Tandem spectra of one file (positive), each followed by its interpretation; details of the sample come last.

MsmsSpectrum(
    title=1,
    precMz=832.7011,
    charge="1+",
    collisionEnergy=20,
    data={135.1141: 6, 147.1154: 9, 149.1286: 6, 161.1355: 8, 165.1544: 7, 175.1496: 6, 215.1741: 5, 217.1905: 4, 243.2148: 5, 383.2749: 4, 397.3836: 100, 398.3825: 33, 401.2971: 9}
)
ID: C51H90O7, seen as [M+NH4]+. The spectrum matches Sitoindoside I, CCCCCCCCCCCCCCCC(=O)OCC1OC(OC2CCC3(C)C(=CCC4C3CCC3(C)C(C(C)CCC(CC)C(C)C)CCC43)C2)C(O)C(O)C1O (MSI level 2). Chain isomers are possible. RT 6.2 min.
Assigned peaks: m/z 397.3836 C29H49+; m/z 383.2749 C29H35+

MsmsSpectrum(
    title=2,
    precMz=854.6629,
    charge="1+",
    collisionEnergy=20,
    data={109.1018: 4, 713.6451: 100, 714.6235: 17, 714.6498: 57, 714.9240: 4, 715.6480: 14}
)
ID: phosphatidylethanolamine; PE 44:3; C49H92NO8P; [M+H]+. RT 6.2 min.
Assigned peaks: m/z 714.6498 C43H89NO4P+; m/z 713.6451 C47H85O4+; m/z 109.1018 C8H13+

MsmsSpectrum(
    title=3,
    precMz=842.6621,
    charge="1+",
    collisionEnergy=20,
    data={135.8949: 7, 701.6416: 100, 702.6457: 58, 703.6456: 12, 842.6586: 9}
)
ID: Level 3: PE 43:2 | C48H92NO8P | [M+H]+. Sum composition; the individual chains are not resolved. RT 6.3 min.
Assigned peaks: m/z 842.6586 C48H93NO8P+ precursor; m/z 701.6416 C46H85O4+

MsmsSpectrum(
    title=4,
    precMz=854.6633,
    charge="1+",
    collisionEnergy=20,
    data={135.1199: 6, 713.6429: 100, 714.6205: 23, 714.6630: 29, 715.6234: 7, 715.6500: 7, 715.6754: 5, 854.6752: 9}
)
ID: Fragments are those of a phosphatidylethanolamine. Mass fits PE 44:3, C49H92NO8P, as [M+H]+. Only the total of carbons and double bonds is known. RT 6.3 min.
Assigned peaks: m/z 713.6429 C47H85O4+

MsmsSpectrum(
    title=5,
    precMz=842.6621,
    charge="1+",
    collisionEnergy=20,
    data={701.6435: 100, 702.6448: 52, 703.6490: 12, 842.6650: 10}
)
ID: Level 3: PE 43:2 | C48H92NO8P | [M+H]+. RT 6.3 min.
Assigned peaks: m/z 842.6650 C48H93NO8P+ precursor; m/z 701.6435 C46H85O4+

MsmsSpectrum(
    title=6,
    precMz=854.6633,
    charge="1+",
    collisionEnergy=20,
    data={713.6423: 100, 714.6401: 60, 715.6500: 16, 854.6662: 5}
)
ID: Lipid: PE 44:3 (C49H92NO8P, [M+H]+). RT 6.3 min.
Assigned peaks: m/z 854.6662 C49H93NO8P+ precursor; m/z 714.6401 C46H84NO4+; m/z 713.6423 C47H85O4+

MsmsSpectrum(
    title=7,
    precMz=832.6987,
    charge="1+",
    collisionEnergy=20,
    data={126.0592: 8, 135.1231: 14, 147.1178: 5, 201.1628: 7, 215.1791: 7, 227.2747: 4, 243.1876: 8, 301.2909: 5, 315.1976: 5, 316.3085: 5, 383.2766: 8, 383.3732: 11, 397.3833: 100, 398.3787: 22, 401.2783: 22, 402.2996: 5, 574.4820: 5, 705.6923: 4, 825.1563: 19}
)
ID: Composition C51H94NO7+; not identified further. RT 6.3 min.
Assigned peaks: m/z 705.6923 C50H89O+; m/z 574.4820 C36H64NO4+; m/z 402.2996 C25H40NO3+; m/z 398.3787 C28H48N+; m/z 397.3833 C29H49+; m/z 383.2766 C22H39O5+; m/z 301.2909 C22H37+; m/z 227.2747 C16H35+; m/z 215.1791 C16H23+; m/z 201.1628 C15H21+; m/z 147.1178 C11H15+

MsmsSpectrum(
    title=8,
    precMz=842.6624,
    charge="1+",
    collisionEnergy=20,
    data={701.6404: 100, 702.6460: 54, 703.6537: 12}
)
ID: Level 3: PE 43:2 | C48H92NO8P | [M+H]+. RT 6.3 min.
Assigned peaks: m/z 701.6404 C46H85O4+

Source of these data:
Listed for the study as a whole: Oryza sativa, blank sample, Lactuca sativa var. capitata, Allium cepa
Mass spectrometer: Waters Xevo G2 Q-Tof
Run details: tissue: pericarp; organism: Musa x paradisiaca
Data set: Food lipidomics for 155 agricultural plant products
